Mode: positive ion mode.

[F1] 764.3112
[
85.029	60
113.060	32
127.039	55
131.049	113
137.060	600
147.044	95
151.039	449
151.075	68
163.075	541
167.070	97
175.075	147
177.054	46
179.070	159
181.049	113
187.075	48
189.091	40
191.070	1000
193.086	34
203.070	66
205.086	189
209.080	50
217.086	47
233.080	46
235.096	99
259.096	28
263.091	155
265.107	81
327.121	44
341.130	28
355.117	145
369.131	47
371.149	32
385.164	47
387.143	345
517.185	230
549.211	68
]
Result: Ion C37H50NO16+, likely [M+NH4]+ of C37H46O16; structure open. Likely class: Lignan glycosides. Retention time: 5.1 min.
Annotated peaks: 387.143 C21H23O7+; 385.164 C22H25O6+; 355.117 C20H19O6+; 327.121 C19H19O5+; 265.107 C14H17O5+; 263.091 C14H15O5+; 235.096 C13H15O4+; 233.080 C13H13O4+; 217.086 C13H13O3+; 209.080 C11H13O4+; 205.086 C12H13O3+; 203.070 C12H11O3+; 191.070 C11H11O3+; 187.075 C12H11O2+; 181.049 C9H9O4+; 179.070 C10H11O3+; 177.054 C10H9O3+; 175.075 C11H11O2+; 167.070 C9H11O3+; 163.075 C10H11O2+; 151.075 C9H11O2+; 151.039 C8H7O3+; 147.044 C9H7O2+; 137.060 C8H9O2+; 131.049 C9H7O+; 127.039 C6H7O3+; 85.029 C4H5O2+

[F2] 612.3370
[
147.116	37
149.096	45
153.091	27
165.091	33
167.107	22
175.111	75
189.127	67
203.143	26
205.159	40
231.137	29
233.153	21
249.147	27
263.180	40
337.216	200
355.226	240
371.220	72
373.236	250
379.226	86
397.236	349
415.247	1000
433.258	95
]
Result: Ion C31H50NO11+, likely [M+NH4]+ of C31H46O11; structure open. Retention time: 5.1 min.
Annotated peaks: 433.258 C25H37O6+; 415.247 C25H35O5+; 373.236 C23H33O4+; 371.220 C23H31O4+; 355.226 C23H31O3+; 205.159 C14H21O+; 189.127 C13H17O+; 175.111 C12H15O+; 149.096 C10H13O+

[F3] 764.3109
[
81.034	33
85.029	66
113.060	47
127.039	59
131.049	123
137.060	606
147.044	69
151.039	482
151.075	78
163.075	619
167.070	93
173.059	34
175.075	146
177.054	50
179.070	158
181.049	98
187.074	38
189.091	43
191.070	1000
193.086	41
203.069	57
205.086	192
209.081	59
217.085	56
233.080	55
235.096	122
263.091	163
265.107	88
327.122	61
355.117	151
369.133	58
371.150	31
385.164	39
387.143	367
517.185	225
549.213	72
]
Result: Ion C37H50NO16+, likely [M+NH4]+ of C37H46O16; structure open. Likely class: Lignan glycosides. Retention time: 5.1 min.
Annotated peaks: 387.143 C21H23O7+; 369.133 C21H21O6+; 355.117 C20H19O6+; 327.122 C19H19O5+; 265.107 C14H17O5+; 263.091 C14H15O5+; 235.096 C13H15O4+; 233.080 C13H13O4+; 217.085 C13H13O3+; 209.081 C11H13O4+; 205.086 C12H13O3+; 203.069 C12H11O3+; 193.086 C11H13O3+; 191.070 C11H11O3+; 189.091 C12H13O2+; 181.049 C9H9O4+; 179.070 C10H11O3+; 177.054 C10H9O3+; 175.075 C11H11O2+; 167.070 C9H11O3+; 163.075 C10H11O2+; 151.075 C9H11O2+; 151.039 C8H7O3+; 147.044 C9H7O2+; 137.060 C8H9O2+; 131.049 C9H7O+; 127.039 C6H7O3+; 113.060 C6H9O2+; 85.029 C4H5O2+

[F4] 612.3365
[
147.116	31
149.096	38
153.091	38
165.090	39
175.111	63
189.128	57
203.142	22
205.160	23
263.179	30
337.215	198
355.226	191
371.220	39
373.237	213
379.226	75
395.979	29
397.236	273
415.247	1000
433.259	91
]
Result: Ion C31H50NO11+, likely [M+NH4]+ of C31H46O11; structure open. Retention time: 5.1 min.
Annotated peaks: 433.259 C25H37O6+; 415.247 C25H35O5+; 373.237 C23H33O4+; 355.226 C23H31O3+; 189.128 C13H17O+; 175.111 C12H15O+

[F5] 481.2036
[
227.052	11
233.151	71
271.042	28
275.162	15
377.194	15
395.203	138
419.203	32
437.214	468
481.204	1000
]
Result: Ion C22H34NaO10+, likely [M+Na]+ of C22H34O10; structure open. Retention time: 5.1 min.
Candidates for C22H34O10 [M+Na]+, with the chance of each: CC1=CC(=O)CC(C)(C)C1CCC(C)OC1OC(COC(=O)CC(=O)O)C(O)C(O)C1O: 35%; not listed: 65%
Annotated peaks: 481.204 C22H34NaO10+ precursor; 437.214 C21H34NaO8+ loss of CO2; 419.203 C21H32NaO7+ loss of CH2O3; 395.203 C19H32NaO7+ loss of C3H2O3; 271.042 C9H12NaO8+; 233.151 C13H22NaO2+

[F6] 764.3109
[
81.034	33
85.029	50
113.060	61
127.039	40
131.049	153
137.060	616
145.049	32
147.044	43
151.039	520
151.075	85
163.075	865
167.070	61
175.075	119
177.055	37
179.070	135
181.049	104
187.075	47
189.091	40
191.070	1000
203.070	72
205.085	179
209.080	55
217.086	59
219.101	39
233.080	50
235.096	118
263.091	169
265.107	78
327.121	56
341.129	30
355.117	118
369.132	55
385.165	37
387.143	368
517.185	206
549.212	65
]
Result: Ion C37H50NO16+, likely [M+NH4]+ of C37H46O16; structure open. Likely class: Lignan glycosides. Retention time: 5.1 min.
Annotated peaks: 387.143 C21H23O7+; 369.132 C21H21O6+; 355.117 C20H19O6+; 327.121 C19H19O5+; 265.107 C14H17O5+; 263.091 C14H15O5+; 235.096 C13H15O4+; 233.080 C13H13O4+; 217.086 C13H13O3+; 209.080 C11H13O4+; 205.085 C12H13O3+; 203.070 C12H11O3+; 191.070 C11H11O3+; 187.075 C12H11O2+; 181.049 C9H9O4+; 179.070 C10H11O3+; 175.075 C11H11O2+; 167.070 C9H11O3+; 163.075 C10H11O2+; 151.075 C9H11O2+; 151.039 C8H7O3+; 147.044 C9H7O2+; 137.060 C8H9O2+; 131.049 C9H7O+; 113.060 C6H9O2+; 85.029 C4H5O2+

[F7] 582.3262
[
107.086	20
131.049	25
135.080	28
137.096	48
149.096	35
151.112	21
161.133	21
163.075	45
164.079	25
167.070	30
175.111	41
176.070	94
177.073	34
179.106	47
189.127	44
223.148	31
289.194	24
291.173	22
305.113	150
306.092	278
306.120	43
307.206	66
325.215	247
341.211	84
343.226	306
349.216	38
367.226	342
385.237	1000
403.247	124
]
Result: The ion is C30H48NO10+. Likely class: Steroids and steroid derivatives. Retention time: 5.1 min.
Annotated peaks: 403.247 C24H35O5+; 385.237 C24H33O4+; 343.226 C22H31O3+; 341.211 C22H29O3+; 325.215 C22H29O2+; 307.206 C22H27O+; 306.092 C22H12NO+; 189.127 C13H17O+; 179.106 C11H15O2+; 176.070 C10H10NO2+; 175.111 C12H15O+; 163.075 C10H11O2+; 137.096 C9H13O+

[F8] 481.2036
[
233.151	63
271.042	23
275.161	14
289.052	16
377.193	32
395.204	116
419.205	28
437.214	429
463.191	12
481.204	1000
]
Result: Ion C22H34NaO10+, likely [M+Na]+ of C22H34O10; structure open. Retention time: 5.1 min.
Candidates for C22H34O10 [M+Na]+, with the chance of each: CC1=CC(=O)CC(C)(C)C1CCC(C)OC1OC(COC(=O)CC(=O)O)C(O)C(O)C1O: 35%; not listed: 65%
Annotated peaks: 481.204 C22H34NaO10+ precursor; 437.214 C21H34NaO8+ loss of CO2; 419.205 C21H32NaO7+ loss of CH2O3; 395.204 C19H32NaO7+ loss of C3H2O3; 377.193 C19H30NaO6+; 271.042 C9H12NaO8+; 233.151 C13H22NaO2+

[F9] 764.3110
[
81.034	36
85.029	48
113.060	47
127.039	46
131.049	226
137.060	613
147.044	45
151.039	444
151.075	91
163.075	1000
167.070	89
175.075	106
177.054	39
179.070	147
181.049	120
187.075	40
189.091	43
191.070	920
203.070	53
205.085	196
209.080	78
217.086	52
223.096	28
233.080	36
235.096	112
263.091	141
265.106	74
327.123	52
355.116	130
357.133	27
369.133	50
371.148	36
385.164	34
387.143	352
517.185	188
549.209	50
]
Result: Ion C37H50NO16+, likely [M+NH4]+ of C37H46O16; structure open. Likely class: Lignan glycosides. Retention time: 5.1 min.
Annotated peaks: 387.143 C21H23O7+; 369.133 C21H21O6+; 327.123 C19H19O5+; 265.106 C14H17O5+; 263.091 C14H15O5+; 235.096 C13H15O4+; 217.086 C13H13O3+; 209.080 C11H13O4+; 205.085 C12H13O3+; 203.070 C12H11O3+; 191.070 C11H11O3+; 189.091 C12H13O2+; 187.075 C12H11O2+; 181.049 C9H9O4+; 179.070 C10H11O3+; 175.075 C11H11O2+; 167.070 C9H11O3+; 163.075 C10H11O2+; 151.075 C9H11O2+; 151.039 C8H7O3+; 147.044 C9H7O2+; 137.060 C8H9O2+; 131.049 C9H7O+; 127.039 C6H7O3+; 113.060 C6H9O2+; 85.029 C4H5O2+

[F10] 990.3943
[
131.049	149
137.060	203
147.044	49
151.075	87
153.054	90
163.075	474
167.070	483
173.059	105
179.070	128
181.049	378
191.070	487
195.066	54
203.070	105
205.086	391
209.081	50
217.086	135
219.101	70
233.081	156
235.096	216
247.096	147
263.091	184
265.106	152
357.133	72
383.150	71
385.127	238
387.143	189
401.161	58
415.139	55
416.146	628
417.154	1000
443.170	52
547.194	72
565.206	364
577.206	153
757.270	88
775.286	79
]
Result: The ion is C48H64NO21+. Likely class: Lignan glycosides. Retention time: 5.2 min.
Annotated peaks: 757.270 C38H45O16+; 577.206 C32H33O10+; 565.206 C31H33O10+; 547.194 C31H31O9+; 443.170 C24H27O8+; 417.154 C22H25O8+; 416.146 C32H18N+; 415.139 C22H23O8+; 401.161 C22H25O7+; 387.143 C21H23O7+; 385.127 C21H21O7+; 383.150 C22H23O6+; 357.133 C20H21O6+; 265.106 C14H17O5+; 263.091 C14H15O5+; 247.096 C14H15O4+; 235.096 C13H15O4+; 233.081 C13H13O4+; 219.101 C13H15O3+; 217.086 C13H13O3+; 209.081 C11H13O4+; 205.086 C12H13O3+; 203.070 C12H11O3+; 195.066 C10H11O4+; 191.070 C11H11O3+; 181.049 C9H9O4+; 179.070 C10H11O3+; 173.059 C11H9O2+; 167.070 C9H11O3+; 163.075 C10H11O2+; 153.054 C8H9O3+; 151.075 C9H11O2+; 147.044 C9H7O2+; 137.060 C8H9O2+; 131.049 C9H7O+

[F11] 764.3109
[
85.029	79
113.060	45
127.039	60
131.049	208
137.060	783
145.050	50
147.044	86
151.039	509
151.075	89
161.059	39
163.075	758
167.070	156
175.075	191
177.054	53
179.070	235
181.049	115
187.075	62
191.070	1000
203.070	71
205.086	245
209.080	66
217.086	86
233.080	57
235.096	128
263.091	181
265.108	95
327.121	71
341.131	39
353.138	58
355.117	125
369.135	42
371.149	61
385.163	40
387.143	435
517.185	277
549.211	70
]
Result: Ion C37H50NO16+, likely [M+NH4]+ of C37H46O16; structure open. Likely class: Lignan glycosides. Retention time: 5.2 min.
Annotated peaks: 387.143 C21H23O7+; 385.163 C22H25O6+; 371.149 C21H23O6+; 369.135 C21H21O6+; 355.117 C20H19O6+; 353.138 C21H21O5+; 327.121 C19H19O5+; 265.108 C14H17O5+; 263.091 C14H15O5+; 235.096 C13H15O4+; 233.080 C13H13O4+; 217.086 C13H13O3+; 209.080 C11H13O4+; 205.086 C12H13O3+; 203.070 C12H11O3+; 191.070 C11H11O3+; 187.075 C12H11O2+; 181.049 C9H9O4+; 179.070 C10H11O3+; 177.054 C10H9O3+; 175.075 C11H11O2+; 167.070 C9H11O3+; 163.075 C10H11O2+; 151.075 C9H11O2+; 151.039 C8H7O3+; 147.044 C9H7O2+; 145.050 C6H9O4+; 137.060 C8H9O2+; 131.049 C9H7O+; 127.039 C6H7O3+; 113.060 C6H9O2+; 85.029 C4H5O2+

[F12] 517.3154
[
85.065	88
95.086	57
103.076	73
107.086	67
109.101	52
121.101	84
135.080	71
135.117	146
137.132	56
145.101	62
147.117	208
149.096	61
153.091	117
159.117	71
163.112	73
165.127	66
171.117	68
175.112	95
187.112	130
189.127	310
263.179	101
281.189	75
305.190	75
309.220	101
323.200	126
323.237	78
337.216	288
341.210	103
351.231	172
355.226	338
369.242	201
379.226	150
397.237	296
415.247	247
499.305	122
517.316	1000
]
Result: Ion formula probably C30H45O7+. Retention time: 5.2 min.
Annotated peaks: 517.316 C30H45O7+ precursor; 499.305 C30H43O6+ loss of H2O; 415.247 C25H35O5+; 397.237 C25H33O4+; 369.242 C24H33O3+; 355.226 C23H31O3+; 351.231 C24H31O2+; 341.210 C22H29O3+; 337.216 C23H29O2+; 323.237 C23H31O+; 323.200 C22H27O2+; 309.220 C22H29O+; 281.189 C20H25O+; 263.179 C20H23+; 189.127 C13H17O+; 187.112 C13H15O+; 175.112 C12H15O+; 171.117 C13H15+; 165.127 C11H17O+; 163.112 C11H15O+; 159.117 C12H15+; 153.091 C9H13O2+; 149.096 C10H13O+; 147.117 C11H15+; 145.101 C11H13+; 137.132 C10H17+; 135.117 C10H15+; 135.080 C9H11O+; 121.101 C9H13+; 109.101 C8H13+; 107.086 C8H11+; 103.076 C5H11O2+; 95.086 C7H11+; 85.065 C5H9O+

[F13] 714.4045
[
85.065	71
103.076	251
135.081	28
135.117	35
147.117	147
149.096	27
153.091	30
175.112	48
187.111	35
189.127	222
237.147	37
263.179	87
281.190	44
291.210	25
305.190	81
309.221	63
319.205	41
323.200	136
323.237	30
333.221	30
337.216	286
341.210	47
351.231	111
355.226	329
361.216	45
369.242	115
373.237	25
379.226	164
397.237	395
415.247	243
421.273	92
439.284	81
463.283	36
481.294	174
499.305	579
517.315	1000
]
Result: Ion C36H60NO13+, likely [M+NH4]+ of C36H56O13; structure open. Likely class: Steroids and steroid derivatives. Retention time: 5.2 min.
Annotated peaks: 517.315 C30H45O7+; 415.247 C25H35O5+; 379.226 C25H31O3+; 369.242 C24H33O3+; 361.216 C25H29O2+; 355.226 C23H31O3+; 351.231 C24H31O2+; 341.210 C22H29O3+; 337.216 C23H29O2+; 323.200 C22H27O2+; 319.205 C23H27O+; 309.221 C22H29O+; 305.190 C22H25O+; 281.190 C20H25O+; 263.179 C20H23+; 189.127 C13H17O+; 175.112 C12H15O+; 147.117 C11H15+; 103.076 C5H11O2+; 85.065 C5H9O+

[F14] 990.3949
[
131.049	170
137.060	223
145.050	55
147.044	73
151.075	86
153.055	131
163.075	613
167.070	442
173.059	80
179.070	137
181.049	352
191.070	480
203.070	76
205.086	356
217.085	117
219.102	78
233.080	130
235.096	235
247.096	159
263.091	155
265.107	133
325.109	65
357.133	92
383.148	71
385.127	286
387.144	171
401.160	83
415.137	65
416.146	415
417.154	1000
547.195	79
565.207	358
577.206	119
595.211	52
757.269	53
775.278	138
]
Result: The ion is C48H64NO21+. Likely class: Lignan glycosides. Retention time: 5.2 min.
Annotated peaks: 775.278 C38H47O17+; 757.269 C38H45O16+; 577.206 C32H33O10+; 565.207 C31H33O10+; 547.195 C31H31O9+; 417.154 C22H25O8+; 416.146 C32H18N+; 415.137 C22H23O8+; 401.160 C22H25O7+; 387.144 C21H23O7+; 385.127 C21H21O7+; 383.148 C22H23O6+; 357.133 C20H21O6+; 265.107 C14H17O5+; 263.091 C14H15O5+; 247.096 C14H15O4+; 235.096 C13H15O4+; 233.080 C13H13O4+; 219.102 C13H15O3+; 217.085 C13H13O3+; 205.086 C12H13O3+; 203.070 C12H11O3+; 191.070 C11H11O3+; 181.049 C9H9O4+; 179.070 C10H11O3+; 173.059 C11H9O2+; 167.070 C9H11O3+; 163.075 C10H11O2+; 153.055 C8H9O3+; 151.075 C9H11O2+; 147.044 C9H7O2+; 145.050 C6H9O4+; 137.060 C8H9O2+; 131.049 C9H7O+

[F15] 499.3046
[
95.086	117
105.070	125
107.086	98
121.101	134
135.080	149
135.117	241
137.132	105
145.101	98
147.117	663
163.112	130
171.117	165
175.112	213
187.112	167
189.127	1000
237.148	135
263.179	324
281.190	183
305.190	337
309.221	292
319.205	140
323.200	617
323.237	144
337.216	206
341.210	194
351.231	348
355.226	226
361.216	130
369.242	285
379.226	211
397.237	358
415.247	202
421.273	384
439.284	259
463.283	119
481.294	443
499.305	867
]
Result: The ion is C30H43O6+. Retention time: 5.2 min.
Annotated peaks: 499.305 C30H43O6+ precursor; 481.294 C30H41O5+ loss of H2O; 463.283 C30H39O4+ loss of 2 H2O; 439.284 C28H39O4+ loss of C2H4O2; 421.273 C28H37O3+ loss of C2H6O3; 415.247 C25H35O5+ loss of C5H8O; 397.237 C25H33O4+; 379.226 C25H31O3+; 369.242 C24H33O3+; 355.226 C23H31O3+; 351.231 C24H31O2+; 341.210 C22H29O3+; 337.216 C23H29O2+; 323.237 C23H31O+; 323.200 C22H27O2+; 319.205 C23H27O+; 309.221 C22H29O+; 305.190 C22H25O+; 281.190 C20H25O+; 263.179 C20H23+; 237.148 C14H21O3+; 189.127 C13H17O+; 187.112 C13H15O+; 175.112 C12H15O+; 171.117 C13H15+; 163.112 C11H15O+; 147.117 C11H15+; 145.101 C11H13+; 137.132 C10H17+; 135.117 C10H15+; 135.080 C9H11O+; 121.101 C9H13+; 107.086 C8H11+; 105.070 C8H9+; 95.086 C7H11+

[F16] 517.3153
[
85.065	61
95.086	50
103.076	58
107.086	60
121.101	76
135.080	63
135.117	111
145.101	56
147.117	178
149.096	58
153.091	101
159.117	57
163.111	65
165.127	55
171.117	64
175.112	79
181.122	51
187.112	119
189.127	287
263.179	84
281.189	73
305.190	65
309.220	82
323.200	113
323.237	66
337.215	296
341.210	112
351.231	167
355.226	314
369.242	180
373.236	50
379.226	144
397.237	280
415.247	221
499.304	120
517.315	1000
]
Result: Ion formula probably C30H45O7+. Retention time: 5.2 min.
Annotated peaks: 517.315 C30H45O7+ precursor; 499.304 C30H43O6+ loss of H2O; 415.247 C25H35O5+; 397.237 C25H33O4+; 373.236 C23H33O4+; 369.242 C24H33O3+; 355.226 C23H31O3+; 351.231 C24H31O2+; 341.210 C22H29O3+; 337.215 C23H29O2+; 323.237 C23H31O+; 323.200 C22H27O2+; 309.220 C22H29O+; 281.189 C20H25O+; 263.179 C20H23+; 189.127 C13H17O+; 187.112 C13H15O+; 181.122 C11H17O2+; 175.112 C12H15O+; 171.117 C13H15+; 165.127 C11H17O+; 163.111 C11H15O+; 159.117 C12H15+; 153.091 C9H13O2+; 149.096 C10H13O+; 147.117 C11H15+; 145.101 C11H13+; 135.117 C10H15+; 135.080 C9H11O+; 121.101 C9H13+; 107.086 C8H11+; 103.076 C5H11O2+; 95.086 C7H11+; 85.065 C5H9O+

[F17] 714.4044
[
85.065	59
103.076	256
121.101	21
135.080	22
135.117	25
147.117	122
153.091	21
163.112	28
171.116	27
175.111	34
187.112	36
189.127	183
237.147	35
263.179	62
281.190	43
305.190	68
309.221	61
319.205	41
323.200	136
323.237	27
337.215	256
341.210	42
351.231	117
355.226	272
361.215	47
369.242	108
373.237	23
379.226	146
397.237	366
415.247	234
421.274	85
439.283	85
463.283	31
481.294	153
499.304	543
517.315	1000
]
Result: Ion C36H60NO13+, likely [M+NH4]+ of C36H56O13; structure open. Likely class: Steroids and steroid derivatives. Retention time: 5.2 min.
Annotated peaks: 517.315 C30H45O7+; 415.247 C25H35O5+; 379.226 C25H31O3+; 369.242 C24H33O3+; 361.215 C25H29O2+; 355.226 C23H31O3+; 351.231 C24H31O2+; 341.210 C22H29O3+; 337.215 C23H29O2+; 323.200 C22H27O2+; 319.205 C23H27O+; 309.221 C22H29O+; 305.190 C22H25O+; 281.190 C20H25O+; 263.179 C20H23+; 189.127 C13H17O+; 147.117 C11H15+; 103.076 C5H11O2+; 85.065 C5H9O+

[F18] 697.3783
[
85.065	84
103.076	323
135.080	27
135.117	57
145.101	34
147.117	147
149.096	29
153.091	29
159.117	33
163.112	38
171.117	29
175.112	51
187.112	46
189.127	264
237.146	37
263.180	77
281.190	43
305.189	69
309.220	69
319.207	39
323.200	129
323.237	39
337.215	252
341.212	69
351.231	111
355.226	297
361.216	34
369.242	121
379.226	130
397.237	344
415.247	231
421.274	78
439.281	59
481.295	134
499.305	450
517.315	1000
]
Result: Ion C36H57O13+, likely [M+H]+ of C36H56O13; structure open. Likely class: Steroids and steroid derivatives. Retention time: 5.2 min.
Annotated peaks: 517.315 C30H45O7+; 499.305 C30H43O6+; 415.247 C25H35O5+; 397.237 C25H33O4+; 379.226 C25H31O3+; 369.242 C24H33O3+; 355.226 C23H31O3+; 351.231 C24H31O2+; 341.212 C22H29O3+; 337.215 C23H29O2+; 323.200 C22H27O2+; 309.220 C22H29O+; 305.189 C22H25O+; 281.190 C20H25O+; 263.180 C20H23+; 189.127 C13H17O+; 187.112 C13H15O+; 175.112 C12H15O+; 147.117 C11H15+; 135.117 C10H15+; 103.076 C5H11O2+; 85.065 C5H9O+

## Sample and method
Species: Veronicastrum virginicum
Mass spectrometer: Orbitrap Fusion
Study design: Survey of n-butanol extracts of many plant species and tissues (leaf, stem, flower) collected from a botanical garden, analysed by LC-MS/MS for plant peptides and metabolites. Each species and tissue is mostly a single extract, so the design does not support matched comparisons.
Material: stem
Setting: botanical garden, adult live plants
Project: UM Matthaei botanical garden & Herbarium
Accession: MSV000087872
